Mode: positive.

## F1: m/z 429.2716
70.0651:999[C4H8N+] 72.0808:310[C4H10N+] 74.0601:27 86.0964:55[C5H12N+] 155.0817:22 171.1131:360[C8H15N2O2+] 173.1288:300[C8H17N2O2+] 181.0976:413[C9H13N2O2+] 183.1133:42[C9H15N2O2+] 183.1496:153[C10H19N2O+] 199.1082:275[C9H15N2O3+] 201.1239:114[C9H17N2O3+] 211.1446:54[C11H19N2O2+] 219.1346:48[C9H19N2O4+] 231.1710:122[C11H23N2O3+ (C9H14N2O3 lost)] 280.1666:149[C14H22N3O3+ (C6H15NO3 lost)] 298.1773:50 429.2725:49[C20H37N4O6+ (precursor)]
Interpretation: C20H37N4O6+; most likely C20H36N4O6 as [M+H]+. No structure assigned. (p = 0.97). Elutes at 3.6 min.

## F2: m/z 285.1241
70.0650:999[C4H8N+] 114.0550:839[C5H8NO2+ (C11H9NO lost)] 116.0707:21 118.0651:30 130.0652:372[C9H8N+ (C7H9NO3 lost)] 142.0654:34 144.0810:384[C10H10N+ (C6H7NO3 lost)] 160.0760:33 170.0604:525[C11H8NO+ (C5H9NO2 lost)] 172.0762:103[C11H10NO+ (C5H7NO2 lost)]
Interpretation: Ion formula C16H17N2O3+; adduct and structure open. Class: Carboxylic acids and derivatives. (p = 0.99). Elutes at 3.6 min.

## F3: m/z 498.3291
70.0652:879[C4H8N+] 72.0808:222[C4H10N+] 86.0964:154[C5H12N+] 169.1337:671[C9H17N2O+] 171.1494:199[C9H19N2O+] 183.1494:999[C10H19N2O+] 185.1651:175[C10H21N2O+] 189.1235:86[C8H17N2O3+] 197.1287:558[C10H17N2O2+] 199.1444:123[C10H19N2O2+] 211.1444:715[C11H19N2O2+] 213.1600:113[C11H21N2O2+] 286.1769:296[C13H24N3O4+] 296.1975:133[C15H26N3O3+] 300.1926:214[C14H26N3O4+ (C10H18N2O2 lost)] 310.2131:472[C16H28N3O3+ (C8H16N2O3 lost)] 409.2818:97[C21H37N4O4+ (C3H7NO2 lost)] 498.3280:65[C24H44N5O6+ (precursor)]
Interpretation: C24H44N5O6+; most likely C24H43N5O6 as [M+H]+. No structure assigned. Class: Polypeptides. (p = 0.95). Elutes at 3.7 min.

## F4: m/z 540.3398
86.0962:344[C5H12N+] 98.0598:142[C5H8NO+] 126.0548:97[C6H8NO2+] 167.1180:23 183.1492:999[C10H19N2O+] 195.1129:39 211.1443:655[C11H19N2O2+] 233.1501:42[C10H21N2O4+] 308.1978:218[C16H26N3O3+] 312.1928:40 326.2086:23 330.2033:285[C15H28N3O5+] 393.2875:60 421.2827:90 427.2568:545 540.3394:102[C26H46N5O7+ (precursor)]
Interpretation: C26H46N5O7+; most likely C26H45N5O7 as [M+H]+. No structure assigned. Class: Polypeptides. (p = 1.00). Elutes at 3.7 min.
Structure candidates for C26H45N5O7 [M+H]+, most likely first: CCC(C)C(N)C(=O)N1CCCC1C(=O)N1CCCC1C(=O)NC(CC(C)C)C(=O)NC(C(=O)O)C(C)O 0.46; CCC(C)C(N)C(=O)N1CCCC1C(=O)N1CCCC1C(=O)NC(C(=O)NC(C(=O)O)C(C)O)C(C)CC (in silico) 0.04; CC(C)CC(N)C(=O)N1CCCC1C(=O)N1CCCC1C(=O)NC(CC(C)C)C(=O)NC(C(=O)O)C(C)O (in silico) 0.03; something else 0.47

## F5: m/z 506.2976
70.0651:237[C4H8N+] 72.0807:305[C4H10N+] 74.0598:47[C3H8NO+] 84.0808:79[C5H10N+] 86.0963:442[C5H12N+] 120.0808:660[C8H10N+] 129.1021:110[C6H13N2O+] 130.0499:316[C5H8NO3+] 147.0764:778[C5H11N2O3+] 159.0919:56[C10H11N2+] 165.1027:50[C9H13N2O+] 185.1650:595[C10H21N2O+] 213.1601:263[C11H21N2O2+] 217.1337:47[C13H17N2O+] 255.1496:77[C16H19N2O+] 272.1762:133[C16H22N3O+] 277.1197:139 294.1456:999[C14H20N3O4+]
Interpretation: C25H40N5O6+; most likely C25H39N5O6 as [M+H]+. No structure assigned. Class: Polypeptides. (p = 0.99). Elutes at 3.8 min.
Structure candidates for C25H39N5O6 [M+H]+, most likely first: CCC(C)C(NC(=O)C(N)C(C)C)C(=O)NC(Cc1ccccc1)C(=O)NC(CCC(N)=O)C(=O)O (in silico) 0.12; CC(C)CC(NC(=O)C(N)C(C)C)C(=O)NC(Cc1ccccc1)C(=O)NC(CCC(N)=O)C(=O)O (in silico) 0.06; something else 0.82

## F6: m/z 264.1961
58.0652:209[C3H8N+] 91.0542:999[C7H7+ (C9H19NO2 lost)] 172.1333:194[C9H18NO2+ (C7H8 lost)] 264.1959:112[C16H26NO2+ (precursor)]
Interpretation: C16H26NO2+; most likely C16H26NO2 as [M]+. No structure assigned. Class: Benzene and substituted derivatives. (p = 0.91). Elutes at 3.9 min.
Structure candidates for C16H26NO2 [M]+, most likely first: C[N+](C)(CCCCCCC(=O)O)Cc1ccccc1 (in silico) 0.18; something else 0.82

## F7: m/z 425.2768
70.0652:838[C4H8N+] 72.0808:95[C4H10N+] 86.0964:135[C5H12N+] 116.0706:439[C5H10NO2+] 136.0758:70[C8H10NO+] 150.0550:67[C8H8NO2+] 159.0917:36 169.1336:999[C9H17N2O+] 183.1493:494[C10H19N2O+] 188.0708:137[C11H10NO2+] 193.0972:49[C10H13N2O2+] 197.1284:673[C10H17N2O2+] 205.0973:31 211.1442:385[C11H19N2O2+] 215.1393:99[C10H19N2O3+] 229.1549:289[C11H21N2O3+ (C10H16N2O2 lost)] 259.1079:31 310.2127:319[C16H28N3O3+ (C5H9NO2 lost)]
Interpretation: C21H37N4O5+; most likely C21H36N4O5 as [M+H]+. No structure assigned. (p = 0.97). Elutes at 3.9 min.
Structure candidates for C21H36N4O5 [M+H]+, most likely first: CC(C)CC(N)C(=O)N1CCCC1C(=O)NC(C(=O)N1CCCC1C(=O)O)C(C)C (in silico) 0.11; CCC(C)C(N)C(=O)N1CCCC1C(=O)NC(C(=O)N1CCCC1C(=O)O)C(C)C (in silico) 0.03; something else 0.86

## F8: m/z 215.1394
56.0494:504[C3H6N+ (C7H13NO3 lost)] 58.0651:209[C3H8N+ (C7H11NO3 lost)] 69.0698:47[C5H9+ (C5H10N2O3 lost)] 70.0651:54[C4H8N+ (C6H11NO3 lost)] 74.0599:999[C3H8NO+ (C7H11NO2 lost)] 81.0698:51[C6H9+ (C4H10N2O3 lost)] 84.0443:200[C4H6NO+ (C6H13NO2 lost)] 86.0599:97[C4H8NO+ (C6H11NO2 lost)] 86.0963:999[C5H12N+ (C5H7NO3 lost)] 98.0964:53[C6H12N+ (C4H7NO3 lost)] 101.0709:347[C4H9N2O+ (C6H10O2 lost)] 124.1122:38 126.1279:54[C8H16N+ (C2H3NO3 lost)] 142.1228:152[C8H16NO+ (C2H3NO2 lost)] 143.1181:57[C7H15N2O+ (C3H4O2 lost)] 179.1183:40[C10H15N2O+ (2 H2O lost)] 187.1445:140[C9H19N2O2+ (CO lost)] 197.1289:85[C10H17N2O2+ (H2O lost)]
Interpretation: Ion formula C10H19N2O3+; adduct and structure open. May be an in-source fragment. (p = 0.96). Elutes at 3.9 min.

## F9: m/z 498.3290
70.0651:681[C4H8N+] 72.0807:72[C4H10N+] 86.0964:261[C5H12N+] 169.1336:999[C9H17N2O+] 183.1494:181[C10H19N2O+] 185.1649:85[C10H21N2O+] 189.1235:106[C8H17N2O3+] 197.1285:954[C10H17N2O2+] 199.1806:185[C11H23N2O+] 211.1443:119[C11H19N2O2+] 213.1236:208[C10H17N2O3+] 213.1603:44[C11H21N2O2+] 227.1758:127[C12H23N2O2+] 302.2077:77[C14H28N3O4+ (C10H16N2O2 lost)] 310.2129:488[C16H28N3O3+ (C8H16N2O3 lost)] 395.3032:40 423.2973:70[C22H39N4O4+ (C2H5NO2 lost)] 498.3323:81[C24H44N5O6+ (precursor)]
Interpretation: C24H44N5O6+; most likely C24H43N5O6 as [M+H]+. No structure assigned. Class: Polypeptides. (p = 0.98). Elutes at 4.1 min.

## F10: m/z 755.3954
86.0963:114[C5H12N+] 167.0815:105[C8H11N2O2+] 183.1490:35 184.1080:111[C8H14N3O2+] 195.0764:65[C9H11N2O3+] 212.1030:697[C9H14N3O3+] 229.1548:999[C11H21N2O3+] 264.1344:29 309.1477:56 316.1506:34 326.1717:38 343.1976:46 413.2032:45 423.2247:28 440.2503:743 510.2203:32 527.2438:69 755.3936:33[C33H55N8O12+ (precursor)]
Interpretation: C33H55N8O12+; most likely C33H54N8O12 as [M+H]+. No structure assigned. (p = 0.98). Elutes at 4.1 min.

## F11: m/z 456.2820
70.0651:899[C4H8N+] 72.0807:24 86.0963:213[C5H12N+] 115.0865:30 116.0706:30 125.0710:47[C6H9N2O+] 132.1018:24 167.0817:172[C8H11N2O2+] 183.1131:53[C9H15N2O2+] 184.1083:193[C8H14N3O2+] 195.0765:54[C9H11N2O3+] 200.1395:285[C9H18N3O2+] 212.1033:999[C9H14N3O3+] 228.1348:91[C10H18N3O3+] 245.1866:42[C12H25N2O3+] 280.1664:118[C14H22N3O3+ (C7H16N2O3 lost)] 325.1873:179[C15H25N4O4+ (C6H13NO2 lost)] 456.2828:43[C21H38N5O6+ (precursor)]
Interpretation: C21H38N5O6+; most likely C21H37N5O6 as [M+H]+. No structure assigned. Class: Polypeptides. (p = 0.90). Elutes at 4.2 min.

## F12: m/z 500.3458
72.0808:286[C4H10N+] 86.0964:335[C5H12N+] 185.1649:999[C10H21N2O+] 189.1234:103[C8H17N2O3+] 213.1598:798[C11H21N2O2+] 267.2070:55[C15H27N2O2+] 288.1922:87[C13H26N3O4+] 312.2283:254[C16H30N3O3+ (C8H16N2O3 lost)] 425.3119:25
Interpretation: C24H46N5O6+; most likely C24H45N5O6 as [M+H]+. No structure assigned. (p = 0.99). Elutes at 4.2 min.
Structure candidates for C24H45N5O6 [M+H]+, most likely first: CC(C)CC(N)C(=O)NC(C(=O)NC(C(=O)NC(CC(C)C)C(=O)NCC(=O)O)C(C)C)C(C)C (in silico) 0.06; CCC(C)C(NC(=O)C(N)C(C)C)C(=O)NC(C(=O)NC(C(=O)NCC(=O)O)C(C)CC)C(C)C 0.04; something else 0.90

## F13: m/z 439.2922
70.0652:439[C4H8N+] 86.0964:164[C5H12N+] 116.0707:201[C5H10NO2+] 183.1493:999[C10H19N2O+] 211.1443:611[C11H19N2O2+] 229.1551:181[C11H21N2O3+] 324.2283:144[C17H30N3O3+ (C5H9NO2 lost)]
Interpretation: C22H39N4O5+; most likely C22H38N4O5 as [M+H]+. No structure assigned. Class: Polypeptides. (p = 0.97). Elutes at 4.3 min.
Structure candidates for C22H38N4O5 [M+H]+, most likely first: CC(C)CC(N)C(=O)N1CCCC1C(=O)NC(CC(C)C)C(=O)N1CCCC1C(=O)O (in silico) 0.07; CCC(C)C(N)C(=O)N1CCCC1C(=O)NC(CC(C)C)C(=O)N1CCCC1C(=O)O (in silico) 0.04; CCC(C)C(NC(=O)C1CCCN1C(=O)C(N)CC(C)C)C(=O)N1CCCC1C(=O)O (in silico) 0.03; something else 0.86

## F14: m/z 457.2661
70.0650:638[C4H8N+] 72.0806:32 86.0962:999[C5H12N+] 116.0704:414[C5H10NO2+] 141.1021:28 183.1128:82[C9H15N2O2+] 185.0920:235[C8H13N2O3+] 201.1233:257[C9H17N2O3+] 211.1053:31 213.0870:533[C9H13N2O4+] 229.1183:210[C10H17N2O4+] 229.1548:149[C11H21N2O3+] 245.1861:74[C12H25N2O3+] 280.1656:25 296.1976:23 310.1740:78 326.1712:113[C15H24N3O5+ (C6H13NO2 lost)] 342.2020:42[C16H28N3O5+ (C5H9NO2 lost)]
Interpretation: C21H37N4O7+; most likely C21H36N4O7 as [M+H]+. No structure assigned. (p = 0.97). Elutes at 4.3 min.

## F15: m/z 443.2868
70.0651:999[C4H8N+] 74.0600:96[C3H8NO+] 86.0964:196[C5H12N+] 89.0597:73 116.0706:46[C5H10NO2+] 132.1019:41[C6H14NO2+] 133.0860:34 183.1493:899[C10H19N2O+] 187.1443:247[C9H19N2O2+] 211.1443:337[C11H19N2O2+] 215.1392:210[C10H19N2O3+] 229.1550:32 233.1499:257[C10H21N2O4+] 294.1817:28 312.1922:133[C15H26N3O4+ (C6H13NO2 lost)] 328.2234:61[C16H30N3O4+ (C5H9NO2 lost)] 425.2760:31 443.2864:46[C21H39N4O6+ (precursor)]
Interpretation: C21H39N4O6+; most likely C21H38N4O6 as [M+H]+. No structure assigned. Class: Polypeptides. (p = 0.95). Elutes at 4.3 min.
Structure candidates for C21H38N4O6 [M+H]+, most likely first: CCC(C)C(N)C(=O)N1CCCC1C(=O)NC(C(=O)NC(C(=O)O)C(C)O)C(C)CC (in silico) 0.06; CCC(C)C(N)C(=O)N1CCCC1C(=O)NC(CC(C)C)C(=O)NC(C(=O)O)C(C)O (in silico) 0.04; something else 0.90

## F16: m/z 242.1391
55.0543:144[C4H7+ (C8H13NO4 lost)] 57.0336:49[C3H5O+ (C9H15NO3 lost)] 70.0652:73[C4H8N+ (C8H12O4 lost)] 71.0492:134[C4H7O+ (C8H13NO3 lost)] 81.0335:71[C5H5O+ (C7H15NO3 lost)] 81.0699:62[C6H9+ (C6H11NO4 lost)] 98.0601:999[C5H8NO+ (C7H12O3 lost)] 98.0965:59[C6H12N+ (C6H8O4 lost)] 99.0441:367[C5H7O2+ (C7H13NO2 lost)] 99.0805:199[C6H11O+ (C6H9NO3 lost)] 108.0808:77[C7H10N+ (C5H10O4 lost)] 126.0914:440[C7H12NO+ (C5H8O3 lost)] 127.0755:52[C7H11O2+ (C5H9NO2 lost)] 150.0915:138[C9H12NO+ (C3H8O3 lost)] 178.1230:161[C11H16NO+ (CH2O2 + H2O lost)] 206.1178:50[C12H16NO2+ (2 H2O lost)] 224.1286:56[C12H18NO3+ (H2O lost)] 242.1390:154[C12H20NO4+ (precursor)]
Interpretation: Ion formula C12H20NO4+; adduct and structure open. (p = 1.00). Elutes at 4.4 min.

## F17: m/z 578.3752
87.0439:168[C4H7O2+] 89.0595:999[C4H9O2+] 117.0910:20 131.0702:42[C6H11O3+] 133.0859:525 147.1016:35 175.0967:27 177.1124:115[C8H17O4+] 221.1390:29 415.2570:24 459.2827:25 561.3511:28
Interpretation: C25H56NO13+; most likely C25H52O13 as [M+NH4]+. No structure assigned. Class: Organooxygen compounds. (p = 0.99). Elutes at 4.5 min.
Structure candidates for C25H52O13 [M+NH4]+, most likely first: COCCOCCOCCOCCOCCOCCOCCOCCOCCOCCOCCOCCO 0.30; CC(O)COCCOCCOCCOCCOCCOCCOCCOCCOCCOCCOCCO 0.13; OCCCOCCOCCOCCOCCOCCOCCOCCOCCOCCOCCOCCO (in silico) 0.04; something else 0.53

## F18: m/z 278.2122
58.0652:270[C3H8N+] 91.0543:999[C7H7+ (C10H21NO2 lost)] 186.1491:223[C10H20NO2+ (C7H8 lost)] 278.2120:159[C17H28NO2+ (precursor)]
Interpretation: C17H28NO2+; most likely C17H28NO2 as [M]+. No structure assigned. Class: Benzene and substituted derivatives. (p = 0.91). Elutes at 4.5 min.
Structure candidates for C17H28NO2 [M]+, most likely first: C[N+](C)(CCCCCCCC(=O)O)Cc1ccccc1 (in silico) 0.24; something else 0.76

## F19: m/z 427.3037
70.0648:65 72.0805:36 82.0648:66[C5H8N+] 86.0961:999[C5H12N+] 98.0835:56 99.0913:924[C5H11N2+] 100.0754:66[C5H10NO+] 120.0804:84 128.1066:74[C7H14NO+] 141.1131:161[C6H13N4+] 142.0971:52[C6H12N3O+] 167.1542:47[C10H19N2+] 195.1490:129[C11H19N2O+] 212.1757:170[C11H22N3O+] 237.1712:36[C12H21N4O+ (C8H18N2O3 lost)] 367.2706:169[C19H35N4O3+ (CH4N2O lost)] 409.2928:439[C20H37N6O3+ (H2O lost)] 427.3035:125[C20H39N6O4+ (precursor)]
Interpretation: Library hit: leupeptin; C20H38N6O4; [M+H]+; CC(=O)NC(CC(C)C)C(=O)NC(CC(C)C)C(=O)NC(C=O)CCCN=C(N)N. A positional isomer or stereoisomer could give the same spectrum. Class: Carboxylic acids and derivatives. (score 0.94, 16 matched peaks). Elutes at 4.5 min.

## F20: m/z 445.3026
70.0649:128[C4H8N+] 72.0806:587[C4H10N+] 86.0962:462[C5H12N+] 101.0706:49[C4H9N2O+] 120.0805:44[C8H10N+] 132.1019:38 143.1176:36 167.0815:84[C8H11N2O2+] 173.1288:42[C8H17N2O2+] 183.1135:48[C9H15N2O2+] 185.1650:64[C10H21N2O+] 187.1443:999[C9H19N2O2+] 201.1235:52[C9H17N2O3+] 215.1394:356[C10H19N2O3+] 231.1709:270[C11H23N2O3+] 245.1870:86[C12H25N2O3+] 296.1982:46 314.2117:47[C20H28NO2+ (CH13N3O4 lost)]
Interpretation: C21H41N4O6+; most likely C21H40N4O6 as [M+H]+. No structure assigned. (p = 0.96). Elutes at 4.6 min.

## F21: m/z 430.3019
86.0963:30 87.0439:114[C4H7O2+] 89.0595:999[C4H9O2+] 101.0596:44[C5H9O2+] 103.0752:105[C5H11O2+] 131.0702:25 133.0860:437 147.1016:71[C7H15O3+] 177.1125:72[C8H17O4+] 191.1282:33
Interpretation: C19H44NO9+; most likely C19H40O9 as [M+NH4]+. No structure assigned. Class: Organooxygen compounds. (p = 0.98). Elutes at 4.7 min.

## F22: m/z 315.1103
159.0918:999[C10H11N2+ (C5H4N2O4 lost)] 172.0871:47[C10H10N3+ (C5H5NO4 lost)] 175.0868:37 184.0872:774[C11H10N3+ (C4H5NO4 lost)] 214.0979:120[C12H12N3O+ (C3H3NO3 lost)] 216.1136:96[C12H14N3O+ (C3HNO3 lost)] 230.0928:40 258.0876:332[C13H12N3O3+ (C2H3NO lost)] 272.1035:59[C14H14N3O3+ (HNCO lost)] 283.0831:147[C14H11N4O3+ (CH4O lost)] 315.1092:267[C15H15N4O4+ (precursor)]
Interpretation: C15H15N4O4+; most likely C15H14N4O4 as [M+H]+. No structure assigned. Class: Pteridines and derivatives. (p = 0.96). Elutes at 4.7 min.

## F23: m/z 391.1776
130.0653:369[C9H8N+ indolylmethyl (quinolinium)] 132.0809:193[C9H10N+] 144.0810:129[C10H10N+] 149.0235:78[C8H5O3+] 159.0918:999[C10H11N2+ tryptophan immonium] 170.0603:282[C11H8NO+] 171.0919:23[C11H11N2+] 188.0709:94[C11H10NO2+] 215.0820:50[C12H11N2O2+ (C10H12N2O lost)] 217.0976:82[C12H13N2O2+ (C10H10N2O lost)] 243.0770:31[C13H11N2O3+ (C9H12N2 lost)] 245.0925:403[C13H13N2O3+ (C9H10N2 lost)]
Interpretation: Neutral formula C22H22N4O3 ([M+H]+); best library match H-trp-trp-oh, SMILES NC(Cc1c[nH]c2ccccc12)C(=O)NC(Cc1c[nH]c2ccccc12)C(=O)O. Class: Organic acids and derivatives > Carboxylic acids and derivatives. Elutes at 4.8 min.

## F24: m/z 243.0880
130.0652:21[C9H8N+ (C3H3N3O2 lost)] 145.0761:68[C9H9N2+ (C3H2N2O2 lost)] 170.0715:59[C10H8N3+ (C2H3NO2 lost)] 172.0871:999[C10H10N3+ (C2HNO2 lost)] 174.1028:34 190.0977:49 198.0664:195[C11H8N3O+ (CH3NO lost)] 200.0821:86[C11H10N3O+ (HNCO lost)] 216.0770:478[C11H10N3O2+ (HCN lost)] 243.0880:724[C12H11N4O2+ (precursor)]
Interpretation: Neutral formula C12H10N4O2 ([M+H]+); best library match lumichrome, SMILES Cc1cc2nc3nc(O)nc(O)c3nc2cc1C. Compound class: Pteridines and derivatives. Elutes at 4.9 min.

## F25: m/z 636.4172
86.0964:64 87.0441:264[C4H7O2+] 89.0597:999[C4H9O2+] 103.0755:34 117.0911:20 120.0809:28 131.0705:52[C6H11O3+] 133.0862:533 147.1019:38 175.0972:41[C8H15O4+] 177.1127:123[C8H17O4+] 221.1391:28 243.1348:20
Interpretation: C28H62NO14+; most likely C28H58O14 as [M+NH4]+. No structure assigned. Class: Organooxygen compounds. (p = 0.92). Elutes at 4.9 min.
Structure candidates for C28H58O14 [M+NH4]+, most likely first: CCOCCOCCOCCOCCOCCOCCOCCOCCOCCOCCOCCOCCOCCO 0.19; OCCOCCOCCOCCOCCOCCOCCCCOCCOCCOCCOCCOCCOCCO (in silico) 0.13; something else 0.68

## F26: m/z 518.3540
87.0438:145[C4H7O2+] 89.0595:999[C4H9O2+] 101.0595:36 103.0751:67[C5H11O2+] 131.0702:37 133.0859:538 147.1015:56[C7H15O3+] 175.0966:22 177.1124:116[C8H17O4+] 191.1281:31 221.1389:25 235.1547:23
Interpretation: C23H52NO11+; most likely C23H48O11 as [M+NH4]+. No structure assigned. Class: Organooxygen compounds. (p = 0.97). Elutes at 5.0 min.

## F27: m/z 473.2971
70.0651:33 86.0963:999[C5H12N+] 89.0596:32 116.0707:23 125.0708:26 128.0817:43[C5H10N3O+] 130.0650:69[C9H8N+] 132.1017:26 156.0768:57[C6H10N3O2+] 159.0916:85[C10H11N2+] 160.0947:34 181.1339:21 183.1128:73[C9H15N2O2+] 201.1233:334[C9H17N2O3+] 229.1183:232[C10H17N2O4+] 245.1861:219[C12H25N2O3+] 296.1964:23 342.2028:40[C16H28N3O5+ (C6H13NO2 lost)]
Interpretation: C22H41N4O7+; most likely C22H40N4O7 as [M+H]+. No structure assigned. Class: Polypeptides. (p = 0.96). Elutes at 5.0 min.

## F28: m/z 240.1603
55.0543:276[C4H7+ (C9H15NO3 lost)] 57.0700:150[C4H9+ (C9H13NO3 lost)] 69.0335:63[C4H5O+ (C9H17NO2 lost)] 70.0652:130[C4H8N+ (C9H14O3 lost)] 71.0492:384[C4H7O+ (C9H15NO2 lost)] 73.0648:173[C4H9O+ (C9H13NO2 lost)] 83.0856:59[C6H11+ (C7H11NO3 lost)] 85.0649:247[C5H9O+ (C8H13NO2 lost)] 97.1013:117[C7H13+ (C6H9NO3 lost)] 98.0601:999[C5H8NO+ (C8H14O2 lost)] 99.0441:113[C5H7O2+ (C8H15NO lost)] 107.0856:81[C8H11+ (C5H11NO3 lost)] 108.0809:82[C7H10N+ (C6H12O3 lost)] 122.0965:58[C8H12N+ (C5H10O3 lost)] 125.0962:218[C8H13O+ (C5H9NO2 lost)] 150.0916:320[C9H12NO+ (C4H10O2 lost)] 222.1494:60[C13H20NO2+ (H2O lost)] 240.1599:78[C13H22NO3+ (precursor)]
Interpretation: Ion formula C13H22NO3+; adduct and structure open. (p = 0.99). Elutes at 5.0 min.

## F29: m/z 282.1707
69.0700:30 70.0652:237[C4H8N+] 71.0492:124[C4H7O+] 81.0700:64[C6H9+] 83.0856:32 97.0649:98[C6H9O+ (C9H15NO3 lost)] 98.0602:679[C5H8NO+ (C10H16O3 lost)] 99.0442:999[C5H7O2+ (C10H17NO2 lost)] 107.0857:115[C8H11+ (C7H13NO4 lost)] 116.0708:30 122.0965:170[C8H12N+ (C7H12O4 lost)] 124.1122:244[C8H14N+ (C7H10O4 lost)] 125.0962:638[C8H13O+ (C7H11NO3 lost)] 142.1228:242[C8H16NO+ (C7H8O3 lost)] 150.0916:179[C9H12NO+ (C6H12O3 lost)] 222.1493:52[C13H20NO2+ (C2H4O2 lost)] 240.1598:33 282.1707:67[C15H24NO4+ (precursor)]
Interpretation: Ion formula C15H24NO4+; adduct and structure open. (p = 0.98). Elutes at 5.0 min.

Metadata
Source: Burkholderia
Instrument: Orbitrap ID-X
Genotype: empty vector control
Method: Orbitrap ID-X LC-MS/MS
Extract: XAD resin
Title: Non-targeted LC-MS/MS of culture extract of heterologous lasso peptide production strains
